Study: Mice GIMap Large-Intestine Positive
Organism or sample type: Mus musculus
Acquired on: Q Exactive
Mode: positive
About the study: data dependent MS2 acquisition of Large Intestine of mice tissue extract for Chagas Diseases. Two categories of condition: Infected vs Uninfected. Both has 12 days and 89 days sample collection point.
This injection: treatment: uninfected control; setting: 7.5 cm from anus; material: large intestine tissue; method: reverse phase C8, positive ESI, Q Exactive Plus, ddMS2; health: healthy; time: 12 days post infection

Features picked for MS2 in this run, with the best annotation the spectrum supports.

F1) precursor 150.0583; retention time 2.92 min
mz 56.050, abundance 100, ion C3H6N+ (loss of C2H6O2S)
mz 61.011, abundance 49, ion C2H5S+ (loss of C3H7NO2)
mz 74.024, abundance 6, ion C2H4NO2+ (loss of C3H8S)
mz 74.060, abundance 7, ion C3H8NO+ (loss of C2H4OS)
mz 87.026, abundance 11, ion C4H7S+ (loss of CH5NO2)
mz 102.055, abundance 25, ion C4H8NO2+ (loss of CH4S)
mz 104.053, abundance 85, ion C4H10NS+ (loss of CH2O2)
mz 105.070, abundance 5
mz 133.032, abundance 61, ion C5H9O2S+ (loss of NH3)
mz 150.056, abundance 14
Identity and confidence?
[M+H]+ of Methionine (C5H11NO2S); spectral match. CSCCC(N)C(=O)O. Class: Organic acids and derivatives / Carboxylic acids and derivatives.

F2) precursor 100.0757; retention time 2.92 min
mz 55.018, abundance 1, ion C3H3O+ (loss of C2H7N)
mz 55.055, abundance 21, ion C4H7+ (loss of CH3NO)
mz 56.050, abundance 12, ion C3H6N+ (loss of C2H4O)
mz 57.070, abundance 14, ion C4H9+ (loss of HNCO)
mz 72.045, abundance 1, ion C3H6NO+ (loss of C2H4)
mz 72.081, abundance 3, ion C4H10N+ (loss of CO)
mz 82.065, abundance 4, ion C5H8N+ (loss of H2O)
mz 83.013, abundance 1
mz 83.049, abundance 14, ion C5H7O+ (loss of NH3)
mz 83.085, abundance 1
mz 100.076, abundance 100, ion C5H10NO+ (precursor)
What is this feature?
Composition C5H10NO+; not identified further.

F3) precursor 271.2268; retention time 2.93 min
mz 55.055, abundance 59, ion C4H7+
mz 57.070, abundance 31, ion C4H9+
mz 67.054, abundance 57, ion C5H7+
mz 69.070, abundance 100, ion C5H9+
mz 81.070, abundance 93, ion C6H9+ (loss of C10H22O3)
mz 83.086, abundance 58, ion C6H11+ (loss of C10H20O3)
mz 91.054, abundance 25, ion C7H7+ (loss of C9H24O3)
mz 93.070, abundance 34, ion C7H9+ (loss of C9H22O3)
mz 95.086, abundance 84, ion C7H11+ (loss of C9H20O3)
mz 97.101, abundance 55, ion C7H13+ (loss of C9H18O3)
mz 107.086, abundance 29, ion C8H11+ (loss of C8H20O3)
mz 109.101, abundance 38, ion C8H13+ (loss of C8H18O3)
mz 111.117, abundance 29
mz 119.086, abundance 29, ion C9H11+ (loss of C7H20O3)
mz 133.101, abundance 36, ion C10H13+ (loss of C6H18O3)
mz 147.117, abundance 28, ion C11H15+ (loss of C5H16O3)
mz 217.195, abundance 77, ion C16H25+ (loss of 3 H2O)
mz 235.206, abundance 64, ion C16H27O+ (loss of 2 H2O)
Identity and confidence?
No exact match. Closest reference: Nephrosteranic acid, CCCCCCCCCCCC1OC(=O)C(C)C1C(=O)O ([M+H]+ 299.2217), shifted by -27.9949 (-CO). So [M+H]+ of C16H30O3. The scaffold is a hypothesis.

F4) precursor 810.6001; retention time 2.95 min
mz 60.081, abundance 7, ion C3H10N+
mz 71.073, abundance 4
mz 86.096, abundance 35, ion C5H12N+
mz 98.984, abundance 4, ion H4O4P+
mz 125.000, abundance 24, ion C2H6O4P+
mz 184.073, abundance 100, ion C5H15NO4P+
Best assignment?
phosphatidylcholine; PC 38:4; C46H84NO8P; [M+H]+.

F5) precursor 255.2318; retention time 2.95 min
mz 55.055, abundance 70, ion C4H7+
mz 57.070, abundance 78, ion C4H9+ (loss of C12H22O2)
mz 67.054, abundance 32, ion C5H7+ (loss of C11H24O2)
mz 69.070, abundance 100, ion C5H9+ (loss of C11H22O2)
mz 71.086, abundance 45, ion C5H11+ (loss of C11H20O2)
mz 81.070, abundance 57, ion C6H9+ (loss of C10H22O2)
mz 83.086, abundance 66, ion C6H11+ (loss of C10H20O2)
mz 93.070, abundance 38, ion C7H9+ (loss of C9H22O2)
mz 95.086, abundance 47, ion C7H11+ (loss of C9H20O2)
mz 97.065, abundance 27, ion C6H9O+ (loss of C10H22O)
mz 97.101, abundance 47, ion C7H13+ (loss of C9H18O2)
mz 107.086, abundance 33, ion C8H11+ (loss of C8H20O2)
mz 109.101, abundance 25, ion C8H13+ (loss of C8H18O2)
mz 121.101, abundance 34, ion C9H13+ (loss of C7H18O2)
mz 135.117, abundance 41, ion C10H15+ (loss of C6H16O2)
mz 149.133, abundance 33
mz 219.211, abundance 60, ion C16H27+ (loss of 2 H2O)
mz 237.222, abundance 36, ion C16H29O+ (loss of H2O)
What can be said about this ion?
Composition C16H31O2+; not identified further. Class: Fatty Acyls.

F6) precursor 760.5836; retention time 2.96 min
mz 60.081, abundance 7, ion C3H10N+
mz 86.096, abundance 33, ion C5H12N+
mz 125.000, abundance 23, ion C2H6O4P+
mz 184.073, abundance 100, ion C5H15NO4P+
What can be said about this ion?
Fragments are those of a phosphatidylcholine. Mass fits PC 34:1, C42H82NO8P, as [M+H]+. Sum composition; the individual chains are not resolved.

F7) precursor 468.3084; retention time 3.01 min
mz 57.070, abundance 28, ion C4H9+
mz 59.050, abundance 9, ion C3H7O+
mz 60.081, abundance 10, ion C3H10N+
mz 62.060, abundance 32, ion C2H8NO+
mz 71.086, abundance 17, ion C5H11+
mz 81.070, abundance 8, ion C6H9+
mz 85.101, abundance 11, ion C6H13+
mz 86.097, abundance 32, ion C5H12N+
mz 89.060, abundance 12, ion C4H9O2+
mz 95.086, abundance 9, ion C7H11+
mz 98.984, abundance 10, ion H4O4P+
mz 104.107, abundance 58, ion C5H14NO+
mz 125.000, abundance 16, ion C2H6O4P+
mz 184.074, abundance 57, ion C5H15NO4P+
mz 296.295, abundance 11, ion C19H38NO+ (loss of C3H9O6P)
mz 327.290, abundance 100, ion C20H39O3+ (loss of C2H8NO4P)
mz 450.296, abundance 8
mz 468.309, abundance 22, ion C22H47NO7P+ (precursor)
Identity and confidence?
Composition C22H47NO7P+; not identified further. Class: Glycerophospholipids.

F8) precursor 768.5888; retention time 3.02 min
mz 60.081, abundance 6, ion C3H10N+
mz 86.096, abundance 30, ion C5H12N+
mz 125.000, abundance 21, ion C2H6O4P+
mz 184.073, abundance 100, ion C5H15NO4P+
What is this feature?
Lipid: PC O-36:4 (C44H82NO7P, [M+H]+).

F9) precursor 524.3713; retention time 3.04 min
mz 60.081, abundance 17, ion C3H10N+
mz 71.073, abundance 6
mz 86.096, abundance 49, ion C5H12N+
mz 104.107, abundance 99, ion C5H14NO+
mz 125.000, abundance 26, ion C2H6O4P+
mz 184.073, abundance 100, ion C5H15NO4P+
mz 506.361, abundance 7, ion C26H53NO6P+ (loss of H2O)
mz 524.371, abundance 32, ion C26H55NO7P+ (precursor)
Identity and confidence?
LPC 18:0, C26H54NO7P, [M+H]+; lysophosphatidylcholine by its class-specific fragments.

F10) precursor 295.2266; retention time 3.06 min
mz 55.055, abundance 21, ion C4H7+
mz 67.054, abundance 43, ion C5H7+
mz 69.070, abundance 28, ion C5H9+
mz 71.086, abundance 15, ion C5H11+
mz 79.054, abundance 29, ion C6H7+
mz 81.034, abundance 36, ion C5H5O+
mz 81.070, abundance 42, ion C6H9+
mz 91.054, abundance 19, ion C7H7+
mz 93.070, abundance 36, ion C7H9+
mz 95.049, abundance 24, ion C6H7O+
mz 95.086, abundance 26, ion C7H11+
mz 105.070, abundance 18, ion C8H9+ (loss of C10H22O3)
mz 107.086, abundance 23, ion C8H11+ (loss of C10H20O3)
mz 109.101, abundance 16, ion C8H13+ (loss of C10H18O3)
mz 133.101, abundance 14, ion C10H13+ (loss of C8H18O3)
mz 151.112, abundance 27, ion C10H15O+ (loss of C8H16O2)
mz 179.143, abundance 16, ion C12H19O+ (loss of C6H12O2)
mz 277.217, abundance 100, ion C18H29O2+ (loss of H2O)
Identity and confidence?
Composition C18H31O3+; not identified further.

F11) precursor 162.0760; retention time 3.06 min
mz 56.050, abundance 16, ion C3H6N+ (loss of C3H6O4)
mz 84.044, abundance 100, ion C4H6NO+ (loss of C2H6O3)
mz 103.039, abundance 5, ion C4H7O3+ (loss of C2H5NO)
mz 116.049, abundance 5
mz 116.071, abundance 49, ion C5H10NO2+ (loss of CH2O2)
mz 130.050, abundance 25, ion C5H8NO3+ (loss of CH4O)
mz 134.060, abundance 8
mz 144.045, abundance 5
mz 145.050, abundance 8, ion C6H9O4+ (loss of NH3)
mz 162.076, abundance 8, ion C6H12NO4+ (precursor)
Best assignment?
Level 2: Glutamic acid gamma methyl ester | C6H11NO4 | [M+H]+ | COC(=O)CCC(N)C(=O)O

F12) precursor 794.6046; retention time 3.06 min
mz 60.081, abundance 7, ion C3H10N+
mz 86.096, abundance 33, ion C5H12N+
mz 125.000, abundance 23, ion C2H6O4P+
mz 184.073, abundance 100, ion C5H15NO4P+
What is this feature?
[M+H]+ of PC O-38:5, C46H84NO7P (rule-based lipid annotation).

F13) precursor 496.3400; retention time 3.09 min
mz 60.081, abundance 16, ion C3H10N+
mz 71.073, abundance 5
mz 86.097, abundance 51, ion C5H12N+
mz 104.107, abundance 98, ion C5H14NO+
mz 125.000, abundance 29, ion C2H6O4P+
mz 184.074, abundance 100, ion C5H15NO4P+
mz 478.329, abundance 7, ion C24H49NO6P+ (loss of H2O)
mz 496.340, abundance 32, ion C24H51NO7P+ (precursor)
Annotation?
LPC 16:0, C24H50NO7P, [M+H]+; lysophosphatidylcholine by its class-specific fragments.

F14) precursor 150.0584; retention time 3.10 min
mz 56.050, abundance 100, ion C3H6N+ (loss of C2H6O2S)
mz 61.011, abundance 50, ion C2H5S+ (loss of C3H7NO2)
mz 74.024, abundance 6, ion C2H4NO2+ (loss of C3H8S)
mz 74.060, abundance 7, ion C3H8NO+ (loss of C2H4OS)
mz 87.026, abundance 11, ion C4H7S+ (loss of CH5NO2)
mz 102.055, abundance 25, ion C4H8NO2+ (loss of CH4S)
mz 104.053, abundance 82, ion C4H10NS+ (loss of CH2O2)
mz 105.070, abundance 4
mz 133.032, abundance 59, ion C5H9O2S+ (loss of NH3)
mz 150.057, abundance 14, ion C5H12NO2S+ (precursor)
Annotation?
Methionine, C5H11NO2S, [M+H]+, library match (level 2). SMILES CSCCC(N)C(=O)O

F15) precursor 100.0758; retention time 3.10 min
mz 55.018, abundance 1, ion C3H3O+ (loss of C2H7N)
mz 55.055, abundance 15, ion C4H7+ (loss of CH3NO)
mz 56.050, abundance 11, ion C3H6N+ (loss of C2H4O)
mz 57.070, abundance 9, ion C4H9+ (loss of HNCO)
mz 72.045, abundance 1, ion C3H6NO+ (loss of C2H4)
mz 72.081, abundance 2, ion C4H10N+ (loss of CO)
mz 82.065, abundance 4, ion C5H8N+ (loss of H2O)
mz 83.013, abundance 1
mz 83.049, abundance 10, ion C5H7O+ (loss of NH3)
mz 83.086, abundance 2
mz 100.076, abundance 100, ion C5H10NO+ (precursor)
Which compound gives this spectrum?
Composition C5H10NO+; not identified further.

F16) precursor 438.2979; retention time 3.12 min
mz 55.055, abundance 10
mz 56.050, abundance 5
mz 57.070, abundance 12
mz 58.065, abundance 5
mz 67.054, abundance 6
mz 69.070, abundance 11
mz 70.065, abundance 5
mz 71.086, abundance 5
mz 83.086, abundance 6, ion C6H11+
mz 84.081, abundance 29, ion C5H10N+
mz 89.060, abundance 6
mz 98.984, abundance 8, ion H4O4P+
mz 155.010, abundance 8, ion C3H8O5P+
mz 266.284, abundance 100, ion C18H36N+ (loss of C3H9O6P)
mz 284.295, abundance 51, ion C18H38NO+ (loss of C3H7O5P)
mz 364.261, abundance 7, ion C18H39NO4P+ (loss of C3H6O2)
mz 420.288, abundance 36, ion C21H43NO5P+ (loss of H2O)
mz 438.298, abundance 73, ion C21H45NO6P+ (precursor)
Identity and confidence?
[M+H]+ of C21H44NO6P. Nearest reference: LPE O-16:1; the fit is partial. Class: ether lysophosphatidylethanolamine.

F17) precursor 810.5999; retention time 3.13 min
mz 60.081, abundance 7, ion C3H10N+
mz 71.073, abundance 4
mz 86.096, abundance 36, ion C5H12N+
mz 98.984, abundance 4, ion H4O4P+
mz 125.000, abundance 24, ion C2H6O4P+
mz 184.073, abundance 100, ion C5H15NO4P+
Annotation?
PC 38:4, C46H84NO8P, [M+H]+; phosphatidylcholine by its class-specific fragments.

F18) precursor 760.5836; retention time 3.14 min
mz 60.081, abundance 6, ion C3H10N+
mz 86.096, abundance 31, ion C5H12N+
mz 125.000, abundance 21, ion C2H6O4P+
mz 184.073, abundance 100, ion C5H15NO4P+
Identity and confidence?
PC 34:1, C42H82NO8P, [M+H]+; phosphatidylcholine by its class-specific fragments.

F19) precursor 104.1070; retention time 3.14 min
mz 56.050, abundance 1, ion C3H6N+ (loss of C2H8O)
mz 58.065, abundance 12, ion C3H8N+ (loss of C2H6O)
mz 60.081, abundance 27, ion C3H10N+ (loss of C2H4O)
mz 61.011, abundance 2
mz 62.929, abundance 1
mz 69.034, abundance 2
mz 86.060, abundance 3
mz 87.044, abundance 7
mz 104.107, abundance 100, ion C5H14NO+ (precursor)
Which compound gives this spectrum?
Composition C5H14NO+; not identified further. Possibly formed in the source.

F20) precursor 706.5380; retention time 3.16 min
mz 60.081, abundance 6, ion C3H10N+
mz 86.096, abundance 31, ion C5H12N+
mz 125.000, abundance 23, ion C2H6O4P+
mz 184.074, abundance 100, ion C5H15NO4P+
What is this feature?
phosphatidylcholine; PC 30:0; C38H76NO8P; [M+H]+.

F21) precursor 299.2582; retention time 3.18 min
mz 55.055, abundance 54, ion C4H7+
mz 57.070, abundance 67, ion C4H9+
mz 67.054, abundance 60, ion C5H7+
mz 69.070, abundance 83, ion C5H9+
mz 71.049, abundance 22, ion C4H7O+
mz 71.086, abundance 46, ion C5H11+
mz 81.070, abundance 100, ion C6H9+
mz 83.086, abundance 74, ion C6H11+
mz 93.070, abundance 26, ion C7H9+
mz 95.086, abundance 99, ion C7H11+
mz 97.101, abundance 66, ion C7H13+
mz 107.086, abundance 22, ion C8H11+ (loss of C10H24O3)
mz 109.101, abundance 47, ion C8H13+ (loss of C10H22O3)
mz 111.117, abundance 28, ion C8H15+ (loss of C10H20O3)
mz 133.101, abundance 21, ion C10H13+ (loss of C8H22O3)
mz 245.226, abundance 33, ion C18H29+ (loss of 3 H2O)
mz 263.238, abundance 37, ion C18H31O+ (loss of 2 H2O)
mz 299.259, abundance 48, ion C18H35O3+ (precursor)
What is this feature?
Composition C18H35O3+; not identified further.

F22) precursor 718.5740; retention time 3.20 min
mz 60.081, abundance 6, ion C3H10N+
mz 86.096, abundance 31, ion C5H12N+
mz 125.000, abundance 22, ion C2H6O4P+
mz 184.073, abundance 100, ion C5H15NO4P+
Identity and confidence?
Level 3: PC O-32:1 | C40H80NO7P | [M+H]+.

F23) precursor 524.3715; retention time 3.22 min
mz 60.081, abundance 17, ion C3H10N+
mz 71.073, abundance 7
mz 86.096, abundance 55, ion C5H12N+
mz 98.984, abundance 4, ion H4O4P+
mz 104.107, abundance 100, ion C5H14NO+
mz 125.000, abundance 31, ion C2H6O4P+
mz 184.074, abundance 98, ion C5H15NO4P+
mz 506.361, abundance 7, ion C26H53NO6P+ (loss of H2O)
mz 524.371, abundance 31, ion C26H55NO7P+ (precursor)
Identity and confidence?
LPC 18:0, C26H54NO7P, [M+H]+; lysophosphatidylcholine by its class-specific fragments.

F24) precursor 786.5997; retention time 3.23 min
mz 60.081, abundance 6, ion C3H10N+
mz 71.073, abundance 4
mz 86.096, abundance 32, ion C5H12N+
mz 125.000, abundance 22, ion C2H6O4P+
mz 184.073, abundance 100, ion C5H15NO4P+
Which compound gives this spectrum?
[M+H]+ of PC 36:2, C44H84NO8P (rule-based lipid annotation). Only the total of carbons and double bonds is known.

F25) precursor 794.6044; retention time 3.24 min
mz 60.081, abundance 7, ion C3H10N+
mz 71.073, abundance 4
mz 86.096, abundance 33, ion C5H12N+
mz 98.984, abundance 4, ion H4O4P+
mz 125.000, abundance 23, ion C2H6O4P+
mz 184.073, abundance 100, ion C5H15NO4P+
What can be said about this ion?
[M+H]+ of PC O-38:5, C46H84NO7P (rule-based lipid annotation).

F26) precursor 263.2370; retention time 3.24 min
mz 55.055, abundance 17, ion C4H7+
mz 67.054, abundance 65, ion C5H7+ (loss of C13H24O)
mz 69.070, abundance 15, ion C5H9+ (loss of C13H22O)
mz 79.054, abundance 23, ion C6H7+ (loss of C12H24O)
mz 81.070, abundance 84, ion C6H9+ (loss of C12H22O)
mz 91.054, abundance 23, ion C7H7+ (loss of C11H24O)
mz 93.070, abundance 31, ion C7H9+ (loss of C11H22O)
mz 95.086, abundance 69, ion C7H11+ (loss of C11H20O)
mz 105.070, abundance 20, ion C8H9+ (loss of C10H22O)
mz 107.086, abundance 17, ion C8H11+ (loss of C10H20O)
mz 109.101, abundance 36, ion C8H13+ (loss of C10H18O)
mz 119.086, abundance 21, ion C9H11+ (loss of C9H20O)
mz 121.101, abundance 18, ion C9H13+ (loss of C9H18O)
mz 123.117, abundance 16, ion C9H15+ (loss of C9H16O)
mz 133.101, abundance 21, ion C10H13+ (loss of C8H18O)
mz 147.117, abundance 15, ion C11H15+ (loss of C7H16O)
mz 245.227, abundance 41, ion C18H29+ (loss of H2O)
mz 263.237, abundance 100, ion C18H31O+ (precursor)
What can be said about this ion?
Composition C18H31O+; not identified further. Class: Fatty Acyls.

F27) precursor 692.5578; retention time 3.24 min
mz 60.081, abundance 6, ion C3H10N+
mz 86.096, abundance 29, ion C5H12N+
mz 125.000, abundance 22, ion C2H6O4P+
mz 184.073, abundance 100, ion C5H15NO4P+
Identity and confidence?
[M+H]+ of PC O-30:0, C38H78NO7P (rule-based lipid annotation).

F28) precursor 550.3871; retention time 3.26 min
mz 59.049, abundance 7, ion C3H7O+
mz 60.081, abundance 17, ion C3H10N+
mz 71.073, abundance 6
mz 86.096, abundance 58, ion C5H12N+
mz 98.984, abundance 4, ion H4O4P+
mz 104.107, abundance 100, ion C5H14NO+
mz 125.000, abundance 32, ion C2H6O4P+
mz 184.074, abundance 99, ion C5H15NO4P+
mz 409.367, abundance 4, ion C26H49O3+ (loss of C2H8NO4P)
mz 532.377, abundance 7, ion C28H55NO6P+ (loss of H2O)
mz 550.386, abundance 30, ion C28H57NO7P+ (precursor)
Best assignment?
Fragments are those of a lysophosphatidylcholine. Mass fits LPC 20:1, C28H56NO7P, as [M+H]+. Double-bond position and branching are not determined.

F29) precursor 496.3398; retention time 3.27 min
mz 60.081, abundance 16, ion C3H10N+
mz 71.073, abundance 6
mz 86.096, abundance 52, ion C5H12N+
mz 104.107, abundance 96, ion C5H14NO+
mz 125.000, abundance 30, ion C2H6O4P+
mz 184.073, abundance 100, ion C5H15NO4P+
mz 478.329, abundance 8, ion C24H49NO6P+ (loss of H2O)
mz 496.340, abundance 36, ion C24H51NO7P+ (precursor)
Which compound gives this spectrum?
[M+H]+ of LPC 16:0, C24H50NO7P (rule-based lipid annotation).
